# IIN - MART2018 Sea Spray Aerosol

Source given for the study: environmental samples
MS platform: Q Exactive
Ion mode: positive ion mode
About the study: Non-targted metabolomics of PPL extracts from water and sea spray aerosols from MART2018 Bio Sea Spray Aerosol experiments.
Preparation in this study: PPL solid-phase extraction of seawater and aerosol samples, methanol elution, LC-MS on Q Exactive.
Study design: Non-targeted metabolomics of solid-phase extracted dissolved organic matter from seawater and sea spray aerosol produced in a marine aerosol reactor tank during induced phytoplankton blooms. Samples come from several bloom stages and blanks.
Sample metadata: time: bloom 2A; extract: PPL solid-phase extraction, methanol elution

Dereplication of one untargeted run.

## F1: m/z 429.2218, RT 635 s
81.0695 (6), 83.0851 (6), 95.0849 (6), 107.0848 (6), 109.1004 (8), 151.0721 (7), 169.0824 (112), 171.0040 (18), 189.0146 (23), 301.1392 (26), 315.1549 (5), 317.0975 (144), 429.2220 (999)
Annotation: C23H34NaO6+; most likely C23H34O6 as [M+Na]+. No structure assigned. Confidence 0.99.
Fragment ions: 429.2220: C23H34NaO6+ precursor | 317.0975: C15H18NaO6+ (C8H16 lost) | 301.1392: C16H22NaO4+ (C7H12O2 lost) | 189.0146: C8H6NaO4+ | 169.0824: C7H14NaO3+ | 151.0721: C7H12NaO2+ | 109.1004: C8H13+ | 95.0849: C7H11+ | 81.0695: C6H9+

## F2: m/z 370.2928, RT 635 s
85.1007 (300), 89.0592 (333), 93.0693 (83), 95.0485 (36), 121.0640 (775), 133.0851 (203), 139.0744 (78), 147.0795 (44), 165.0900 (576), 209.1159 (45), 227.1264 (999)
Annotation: C21H40NO4+; most likely C21H36O4 as [M+NH4]+. No structure assigned. Likely class: Phenol ethers. Confidence 0.99.
Fragment ions: 227.1264: C12H19O4+ (C9H21N lost) | 165.0900: C10H13O2+ | 147.0795: C10H11O+ | 139.0744: C8H11O2+ | 121.0640: C8H9O+ | 93.0693: C7H9+ | 85.1007: C6H13+
Ranked candidates for C21H36O4 [M+NH4]+: 29% CCCCCCC(C)(C)c1ccc(OCCOCCOCCO)cc1 | 71% not listed

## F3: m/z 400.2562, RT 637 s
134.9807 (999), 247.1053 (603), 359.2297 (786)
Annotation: Composition C19H40NNaO4P+; not identified further. Another ion of the same compound would help confirm this. Confidence 0.94.
Fragment ions: 359.2297: C17H37NaO4P+ (C2H3N lost) | 247.1053: C9H21NaO4P+ (C10H19N lost) | 134.9807: CH5NaO4P+

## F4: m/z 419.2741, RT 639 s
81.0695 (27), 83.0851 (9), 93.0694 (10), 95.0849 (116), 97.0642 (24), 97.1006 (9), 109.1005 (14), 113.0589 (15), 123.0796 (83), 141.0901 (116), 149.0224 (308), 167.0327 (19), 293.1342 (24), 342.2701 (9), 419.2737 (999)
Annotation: C23H40NaO5+; most likely C23H40O5 as [M+Na]+. No structure assigned. Another ion of the same compound would help confirm this. Confidence 0.92.
Fragment ions: 419.2737: C23H40NaO5+ precursor | 293.1342: C14H22NaO5+ (C9H18 lost) | 167.0327: C8H7O4+ | 149.0224: C8H5O3+ | 141.0901: C8H13O2+ | 123.0796: C8H11O+ | 113.0589: C6H9O2+ | 109.1005: C8H13+ | 97.0642: C6H9O+ | 95.0849: C7H11+ | 81.0695: C6H9+

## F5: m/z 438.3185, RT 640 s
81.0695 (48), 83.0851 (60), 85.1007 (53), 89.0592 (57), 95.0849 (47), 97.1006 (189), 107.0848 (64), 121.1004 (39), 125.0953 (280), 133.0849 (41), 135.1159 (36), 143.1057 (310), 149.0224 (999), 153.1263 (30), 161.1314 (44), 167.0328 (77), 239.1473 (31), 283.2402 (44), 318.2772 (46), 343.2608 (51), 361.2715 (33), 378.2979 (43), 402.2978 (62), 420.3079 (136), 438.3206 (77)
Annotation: Composition C25H44NO5+; not identified further. Confidence 0.94.
Fragment ions: 438.3206: C25H44NO5+ precursor | 420.3079: C25H42NO4+ (H2O lost) | 402.2978: C25H40NO3+ (2 H2O lost) | 378.2979: C23H40NO3+ (C2H4O2 lost) | 343.2608: C23H35O2+ (C2H9NO3 lost) | 318.2772: C21H36NO+ (C4H8O4 lost) | 167.0328: C8H7O4+ | 161.1314: C12H17+ | 149.0224: C8H5O3+ | 143.1057: C8H15O2+ | 125.0953: C8H13O+ | 107.0848: C8H11+ | 97.1006: C7H13+ | 95.0849: C7H11+ | 85.1007: C6H13+ | 83.0851: C6H11+ | 81.0695: C6H9+
